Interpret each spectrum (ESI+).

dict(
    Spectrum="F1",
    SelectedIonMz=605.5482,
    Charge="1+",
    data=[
    (93.0696, 6, "C7H9+"),
    (95.0853, 48, "C7H11+"),
    (97.0648, 1),
    (97.1009, 25, "C7H13+"),
    (99.0802, 1),
    (107.0852, 7, "C8H11+"),
    (109.1010, 33, "C8H13+"),
    (111.0802, 2),
    (111.1167, 15, "C8H15+"),
    (121.1012, 21, "C9H13+"),
    (123.1167, 17, "C9H15+"),
    (125.1324, 2, "C9H17+"),
    (135.1168, 22, "C10H15+"),
    (137.1325, 8, "C10H17+"),
    (139.1118, 2),
    (149.1325, 11, "C11H17+"),
    (151.1481, 6, "C11H19+"),
    (153.1276, 4, "C10H17O+"),
    (163.1480, 4, "C12H19+"),
    (165.1639, 4, "C12H21+"),
    (167.1431, 2),
    (177.1642, 2),
    (179.1797, 2),
    (191.1799, 1),
    (247.2421, 10, "C18H31+"),
    (249.2581, 3, "C18H33+"),
    (264.2687, 6),
    (265.2529, 23, "C18H33O+"),
    (266.2843, 2),
    (267.2686, 8, "C18H35O+"),
    (271.2054, 2, "C19H27O+"),
    (279.1146, 4),
    (282.2794, 1),
    (335.1773, 1),
    (341.3045, 2, "C21H41O3+"),
    (605.5508, 100, "precursor")
]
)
Likely formula C39H74O5 ([M+H-H2O]+, ion C39H73O4+). Likely class: Glycerolipids. Estimated probability 0.95. Retention time: 3601 s.

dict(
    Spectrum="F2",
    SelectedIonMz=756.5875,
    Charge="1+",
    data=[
    (95.0854, 4),
    (97.1011, 3),
    (109.1011, 3),
    (111.1169, 1),
    (121.1013, 2),
    (123.1169, 2),
    (135.1170, 3),
    (149.1328, 2),
    (184.0734, 2),
    (275.2739, 2),
    (292.3001, 6, "C20H38N+"),
    (293.2842, 3),
    (310.3103, 1),
    (320.3317, 1),
    (339.2898, 23, "C21H39O3+"),
    (364.2935, 1),
    (367.3209, 100, "C23H43O3+"),
    (390.2774, 17, "C20H41NO4P+"),
    (418.3083, 4, "C22H45NO4P+")
]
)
The ion is C43H83NO7P+. Likely class: Glycerophospholipids. Estimated probability 0.99. Retention time: 3637 s.

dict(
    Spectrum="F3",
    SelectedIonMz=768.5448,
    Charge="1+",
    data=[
    (95.0853, 3),
    (97.1010, 2),
    (109.1011, 2),
    (111.1169, 1),
    (120.9662, 48),
    (121.1013, 1),
    (123.1169, 1),
    (135.1170, 1),
    (145.9980, 5, "C2H6NNaO3P+"),
    (146.9819, 8, "C2H5NaO4P+"),
    (164.0085, 92, "C2H8NNaO4P+"),
    (184.0734, 24),
    (247.2415, 1),
    (250.2531, 2),
    (264.2688, 1),
    (265.2528, 4),
    (267.2687, 2),
    (341.3048, 3),
    (390.3087, 1),
    (441.2381, 8, "C21H39NaO6P+"),
    (443.2533, 4, "C21H41NaO6P+"),
    (459.2495, 1),
    (461.2641, 4),
    (563.5399, 8),
    (585.5238, 4),
    (605.5511, 93, "C39H73O4+"),
    (606.5523, 3),
    (627.5325, 100, "C39H72NaO4+"),
    (628.5386, 3),
    (645.5419, 4),
    (670.4733, 1),
    (686.4394, 2),
    (709.5151, 15),
    (725.5093, 20, "C39H75NaO8P+"),
    (768.5511, 5, "precursor")
]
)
The ion is C41H80NNaO8P+. Likely class: Glycerophospholipids. Estimated probability 0.97. Retention time: 3548 s.

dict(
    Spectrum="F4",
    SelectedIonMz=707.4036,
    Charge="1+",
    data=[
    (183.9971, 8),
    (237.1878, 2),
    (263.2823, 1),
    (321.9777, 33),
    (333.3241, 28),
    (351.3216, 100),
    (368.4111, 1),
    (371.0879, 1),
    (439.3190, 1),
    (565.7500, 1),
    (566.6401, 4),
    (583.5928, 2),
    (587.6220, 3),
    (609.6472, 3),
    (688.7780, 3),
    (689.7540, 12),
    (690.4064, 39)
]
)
No annotation. Retention time: 3508 s.

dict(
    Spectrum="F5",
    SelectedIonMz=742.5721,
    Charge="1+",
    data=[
    (95.0853, 3),
    (97.1010, 2),
    (109.1010, 2),
    (121.1013, 2),
    (123.1169, 1),
    (135.1169, 1),
    (146.9819, 3),
    (184.0733, 25, "C5H15NO4P+"),
    (266.2843, 3),
    (306.3160, 1),
    (311.2583, 1),
    (325.2736, 5, "C20H37O3+"),
    (337.2738, 10, "C21H37O3+"),
    (339.2895, 38, "C21H39O3+"),
    (351.2894, 6, "C22H39O3+"),
    (353.3049, 29, "C22H41O3+"),
    (364.2612, 16, "C18H39NO4P+"),
    (365.3049, 16, "C23H41O3+"),
    (367.3205, 4, "C23H43O3+"),
    (378.2785, 3),
    (379.3205, 100, "C24H43O3+"),
    (390.2770, 5, "C20H41NO4P+"),
    (392.2923, 1),
    (393.3368, 2),
    (404.2921, 6, "C21H43NO4P+"),
    (406.3077, 2),
    (537.5237, 5, "C35H69O3+"),
    (559.5100, 1),
    (683.4984, 16),
    (724.5651, 2),
    (742.5709, 5, "precursor")
]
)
Likely formula C42H80NO7P ([M+H]+, ion C42H81NO7P+). Likely class: Glycerophospholipids. Estimated probability 0.93. Retention time: 3586 s.

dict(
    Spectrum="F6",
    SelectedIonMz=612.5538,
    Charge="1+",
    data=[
    (95.0855, 7, "C7H11+"),
    (97.1013, 4, "C7H13+"),
    (109.1014, 6, "C8H13+"),
    (111.1178, 2),
    (121.1003, 3),
    (123.1171, 4, "C9H15+"),
    (135.1167, 3),
    (149.1336, 2),
    (199.1544, 2),
    (221.0839, 2),
    (239.2374, 4, "C16H31O+"),
    (257.2464, 4),
    (264.2688, 25, "C18H34N+"),
    (265.2525, 7, "C18H33O+"),
    (283.2633, 6, "C18H35O2+"),
    (284.2952, 3),
    (285.0133, 2),
    (313.2737, 100, "C19H37O3+"),
    (339.2895, 96, "C21H39O3+"),
    (355.0705, 5),
    (356.0714, 3),
    (357.0674, 9),
    (367.3218, 2),
    (416.4021, 2),
    (430.3237, 2),
    (471.2997, 2),
    (518.3207, 2),
    (543.3619, 2),
    (577.5186, 49, "C37H69O4+"),
    (594.5811, 10),
    (608.0143, 2)
]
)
The ion is C37H74NO5+. Likely class: Glycerolipids. Estimated probability 1.00. Retention time: 3677 s.

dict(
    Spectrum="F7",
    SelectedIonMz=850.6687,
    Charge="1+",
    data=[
    (98.9840, 1),
    (104.1070, 2),
    (125.0000, 8, "C2H6O4P+"),
    (167.9800, 1),
    (184.0734, 100, "C5H15NO4P+"),
    (185.0771, 4),
    (850.6732, 29, "precursor")
]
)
Level 3: PC O-42:5 | C50H92NO7P | [M+H]+. Retention time: 3693 s.

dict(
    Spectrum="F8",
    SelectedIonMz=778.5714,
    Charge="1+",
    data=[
    (91.0539, 10, "C7H7+"),
    (93.0696, 10, "C7H9+"),
    (95.0853, 8, "C7H11+"),
    (105.0698, 8, "C8H9+"),
    (107.0854, 7, "C8H11+"),
    (109.1011, 4),
    (117.0699, 5, "C9H9+"),
    (119.0855, 9, "C9H11+"),
    (120.9662, 3),
    (121.1012, 7, "C9H13+"),
    (129.0546, 2),
    (129.0698, 2),
    (131.0855, 8, "C10H11+"),
    (133.1013, 7, "C10H13+"),
    (135.0807, 2),
    (135.1168, 4),
    (143.0857, 2),
    (145.1013, 6, "C11H13+"),
    (147.1169, 4, "C11H15+"),
    (157.1013, 2),
    (159.1169, 4, "C12H15+"),
    (161.1326, 3),
    (164.0085, 4),
    (171.1168, 2),
    (173.1324, 3),
    (184.0733, 15, "C5H15NO4P+"),
    (185.0773, 3),
    (201.1640, 2),
    (203.1795, 2),
    (294.3156, 20, "C20H40N+"),
    (312.3264, 2),
    (322.3468, 4),
    (359.2582, 9, "C23H35O3+"),
    (387.2896, 100, "C25H39O3+"),
    (392.2924, 26, "C20H43NO4P+"),
    (420.3241, 4, "C22H47NO4P+")
]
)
The ion is C45H81NO7P+. Likely class: Glycerophospholipids. Estimated probability 1.00. Retention time: 3573 s.

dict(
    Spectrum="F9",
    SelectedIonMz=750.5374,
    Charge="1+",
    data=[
    (93.0696, 3),
    (95.0853, 10, "C7H11+"),
    (97.0645, 4),
    (97.1009, 5, "C7H13+"),
    (107.0853, 4),
    (109.1010, 8, "C8H13+"),
    (119.0855, 3),
    (120.9661, 49),
    (121.1013, 8, "C9H13+"),
    (123.1168, 4),
    (124.9999, 3),
    (133.1013, 4),
    (135.1169, 7, "C10H15+"),
    (145.9979, 9, "C2H6NNaO3P+"),
    (147.1171, 2),
    (149.1326, 3),
    (164.0084, 58, "C2H8NNaO4P+"),
    (176.9924, 4, "C3H7NaO5P+"),
    (184.0733, 100),
    (185.0771, 40),
    (186.0778, 38),
    (187.0815, 7),
    (265.2530, 3),
    (287.2734, 2),
    (305.2837, 10, "C21H37O+"),
    (339.2897, 4),
    (387.2885, 3),
    (412.2581, 7, "C20H40NNaO4P+"),
    (425.2448, 2),
    (441.2381, 25, "C21H39NaO6P+"),
    (443.2539, 7, "C21H41NaO6P+"),
    (587.5405, 16, "C39H71O3+"),
    (609.5216, 22, "C39H70NaO3+"),
    (627.5333, 4, "C39H72NaO4+"),
    (707.4993, 37, "C39H73NaO7P+"),
    (750.5433, 3, "precursor")
]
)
The ion is C41H78NNaO7P+. Likely class: Glycerophospholipids. Estimated probability 0.94. Retention time: 3485 s.

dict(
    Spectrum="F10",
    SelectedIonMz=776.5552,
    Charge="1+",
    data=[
    (91.0540, 6, "C7H7+"),
    (93.0696, 7, "C7H9+"),
    (95.0853, 4, "C7H11+"),
    (105.0698, 6, "C8H9+"),
    (107.0854, 5, "C8H11+"),
    (109.1011, 2),
    (117.0699, 4, "C9H9+"),
    (119.0855, 6, "C9H11+"),
    (121.1012, 4, "C9H13+"),
    (129.0699, 2),
    (131.0856, 6, "C10H11+"),
    (133.1013, 5, "C10H13+"),
    (135.0804, 1),
    (135.1169, 2),
    (143.0858, 2),
    (145.1013, 5, "C11H13+"),
    (147.1170, 3),
    (157.1012, 2),
    (159.1169, 3),
    (161.0962, 1),
    (161.1328, 2),
    (171.1171, 2),
    (173.1326, 2),
    (184.0734, 25, "C5H15NO4P+"),
    (185.0771, 7),
    (185.1323, 1),
    (186.0779, 4),
    (201.1644, 1),
    (294.3158, 14, "C20H40N+"),
    (307.3003, 1),
    (312.3266, 2),
    (385.2739, 100, "C25H37O3+"),
    (392.2925, 26, "C20H43NO4P+"),
    (466.3286, 1)
]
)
The ion is C45H79NO7P+. Likely class: Glycerophospholipids. Estimated probability 1.00. Retention time: 3483 s.

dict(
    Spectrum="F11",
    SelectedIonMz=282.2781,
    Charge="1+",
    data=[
    (95.0854, 7, "C7H11+"),
    (97.0647, 3, "C6H9O+"),
    (97.1011, 12, "C7H13+"),
    (100.0756, 5, "C5H10NO+"),
    (107.0855, 3, "C8H11+"),
    (109.1012, 6, "C8H13+"),
    (111.0805, 5, "C7H11O+"),
    (111.1168, 9, "C8H15+"),
    (114.0914, 9, "C6H12NO+"),
    (121.1013, 7, "C9H13+"),
    (123.1169, 4, "C9H15+"),
    (125.0963, 4, "C8H13O+"),
    (125.1326, 3, "C9H17+"),
    (128.1071, 8, "C7H14NO+"),
    (135.1170, 10, "C10H15+"),
    (137.1327, 3, "C10H17+"),
    (139.1120, 4, "C9H15O+"),
    (142.1229, 6, "C8H16NO+"),
    (149.1327, 9, "C11H17+"),
    (151.1484, 3, "C11H19+"),
    (153.1277, 4, "C10H17O+"),
    (156.1385, 5, "C9H18NO+"),
    (163.1484, 7),
    (165.1639, 3, "C12H21+"),
    (167.1434, 3, "C11H19O+"),
    (170.1542, 4, "C10H20NO+"),
    (177.1640, 5),
    (184.1699, 4, "C11H22NO+"),
    (191.1796, 4),
    (195.1746, 2, "C13H23O+"),
    (198.1855, 3, "C12H24NO+"),
    (212.2012, 4, "C13H26NO+"),
    (226.2167, 3, "C14H28NO+"),
    (247.2424, 35, "C18H31+"),
    (265.2529, 30, "C18H33O+"),
    (282.2794, 100, "precursor")
]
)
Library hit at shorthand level: FA 18:1 amide | C18H35NO | [M+H]+. Belongs to fatty acid amide. Retention time: 3603 s.

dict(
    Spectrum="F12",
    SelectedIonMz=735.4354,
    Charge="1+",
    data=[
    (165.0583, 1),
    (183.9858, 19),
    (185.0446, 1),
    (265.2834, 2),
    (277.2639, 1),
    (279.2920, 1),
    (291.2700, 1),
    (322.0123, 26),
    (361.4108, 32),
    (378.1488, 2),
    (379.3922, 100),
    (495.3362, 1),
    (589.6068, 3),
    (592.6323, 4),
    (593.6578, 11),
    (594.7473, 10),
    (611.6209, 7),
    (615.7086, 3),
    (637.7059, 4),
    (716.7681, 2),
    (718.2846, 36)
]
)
Not annotated. Retention time: 3677 s.

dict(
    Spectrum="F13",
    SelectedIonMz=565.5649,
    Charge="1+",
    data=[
    (281.2959, 28, "C18H37N2+"),
    (282.2796, 100, "C18H36NO+"),
    (283.2827, 11),
    (299.3064, 47, "C18H39N2O+"),
    (300.3095, 5),
    (309.3272, 28, "C20H41N2+"),
    (310.3106, 99, "C20H40NO+"),
    (311.3141, 12),
    (327.3375, 47, "C20H43N2O+"),
    (328.3409, 6),
    (547.5571, 1),
    (565.5678, 4, "precursor")
]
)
The ion is C36H73N2O2+. Likely class: Fatty Acyls. Estimated probability 1.00. Retention time: 3616 s.

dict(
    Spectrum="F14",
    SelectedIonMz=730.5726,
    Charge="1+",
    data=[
    (95.0854, 3),
    (97.1010, 2),
    (109.1012, 2),
    (111.1169, 1),
    (121.1013, 3),
    (135.1170, 3),
    (149.1327, 2),
    (163.1483, 1),
    (247.2426, 2),
    (265.2528, 3),
    (266.2846, 1),
    (294.3158, 7, "C20H40N+"),
    (311.2586, 2),
    (339.2897, 100, "C21H39O3+"),
    (364.2616, 3),
    (367.3209, 20, "C23H43O3+"),
    (392.2927, 16, "C20H43NO4P+")
]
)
The ion is C41H81NO7P+. Likely class: Glycerophospholipids. Estimated probability 0.99. Retention time: 3677 s.

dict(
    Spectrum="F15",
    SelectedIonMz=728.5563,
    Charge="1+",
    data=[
    (93.0696, 3),
    (95.0854, 11, "C7H11+"),
    (97.0646, 2),
    (97.1010, 4),
    (105.0697, 1),
    (107.0855, 3),
    (109.1011, 8, "C8H13+"),
    (111.1167, 2),
    (119.0856, 2),
    (121.1012, 5, "C9H13+"),
    (123.1168, 5, "C9H15+"),
    (129.0547, 3),
    (133.1014, 3),
    (135.1170, 5, "C10H15+"),
    (137.1326, 3),
    (147.1169, 3),
    (149.1326, 2),
    (151.1482, 1),
    (161.1327, 5, "C12H17+"),
    (163.1482, 2),
    (175.1483, 3),
    (189.1640, 1),
    (245.2265, 2),
    (263.2373, 3),
    (265.2527, 1),
    (266.2843, 6, "C18H36N+"),
    (273.2581, 5, "C20H33+"),
    (292.3000, 3),
    (294.3157, 12, "C20H40N+"),
    (312.3265, 1),
    (337.2740, 100, "C21H37O3+"),
    (339.2896, 35, "C21H39O3+"),
    (364.2616, 9, "C18H39NO4P+"),
    (365.3051, 33, "C23H41O3+"),
    (390.2779, 5),
    (392.2927, 19, "C20H43NO4P+")
]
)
Likely formula C41H78NO7P ([M+H]+, ion C41H79NO7P+). Likely class: Glycerophospholipids. Estimated probability 0.99. Retention time: 3536 s.

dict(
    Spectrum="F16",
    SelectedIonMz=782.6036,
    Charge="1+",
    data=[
    (91.0539, 8, "C7H7+"),
    (93.0696, 6, "C7H9+"),
    (95.0853, 10, "C7H11+"),
    (105.0697, 6, "C8H9+"),
    (107.0853, 5, "C8H11+"),
    (109.1011, 7, "C8H13+"),
    (119.0855, 8, "C9H11+"),
    (121.1012, 9, "C9H13+"),
    (129.0548, 6, "C6H9O3+"),
    (133.1013, 7, "C10H13+"),
    (135.1168, 6, "C10H15+"),
    (146.9819, 67),
    (184.0734, 100, "C5H15NO4P+"),
    (203.1797, 7, "C15H23+"),
    (204.1830, 5),
    (236.2376, 23, "C16H30N+"),
    (264.2688, 17, "C18H34N+"),
    (322.3466, 6, "C22H44N+"),
    (323.3504, 8),
    (358.3109, 13, "C24H40NO+"),
    (361.2738, 15, "C23H37O3+"),
    (362.2773, 27),
    (363.2804, 16),
    (389.3049, 11, "C25H41O3+"),
    (390.3088, 21),
    (391.3118, 13),
    (393.3351, 13, "C25H45O3+"),
    (420.3234, 7, "C22H47NO4P+"),
    (421.3273, 12),
    (422.3303, 7),
    (577.5163, 27),
    (578.5225, 4),
    (599.5000, 38),
    (600.5033, 5),
    (641.5881, 28, "C43H77O3+"),
    (723.4930, 9)
]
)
The ion is C45H85NO7P+. Likely class: Glycerophospholipids. Estimated probability 0.90. Retention time: 3661 s.

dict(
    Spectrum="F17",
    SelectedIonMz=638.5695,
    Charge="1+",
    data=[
    (97.1013, 8, "C7H13+"),
    (102.8948, 7),
    (109.1012, 13, "C8H13+"),
    (121.1007, 14, "C9H13+"),
    (123.1165, 11, "C9H15+"),
    (135.1169, 15, "C10H15+"),
    (265.2521, 9, "C18H33O+"),
    (283.2636, 22, "C18H35O2+"),
    (310.3134, 10),
    (311.2930, 27),
    (311.3178, 8),
    (315.0747, 7),
    (339.2893, 100, "C21H39O3+"),
    (474.0916, 6),
    (492.8554, 6),
    (608.4259, 6)
]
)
Likely formula C39H72O5 ([M+NH4]+, ion C39H76NO5+). Likely class: Glycerolipids. Estimated probability 0.94. Retention time: 3698 s.

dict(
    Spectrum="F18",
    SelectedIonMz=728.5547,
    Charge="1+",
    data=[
    (93.0697, 1),
    (95.0854, 4, "C7H11+"),
    (97.1010, 3),
    (107.0855, 1),
    (109.1011, 3),
    (111.1168, 2),
    (121.1013, 3),
    (123.1169, 1),
    (135.1169, 3),
    (149.1326, 2),
    (163.1483, 1),
    (247.2425, 2),
    (265.2528, 4),
    (292.3000, 10, "C20H38N+"),
    (310.3107, 1),
    (339.2896, 100, "C21H39O3+"),
    (340.2927, 1),
    (390.2773, 16, "C20H41NO4P+")
]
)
Likely formula C41H78NO7P ([M+H]+, ion C41H79NO7P+). Likely class: Glycerophospholipids. Estimated probability 0.93. Retention time: 3473 s.

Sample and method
Sample origin: Homo sapiens
Mass spectrometer: LTQ Orbitrap Velos
Run details: time: 3 hours; material: Calu-3 2B4 cells; treatment: icMERS-CoV infection; method: lipidomics, positive mode
Study: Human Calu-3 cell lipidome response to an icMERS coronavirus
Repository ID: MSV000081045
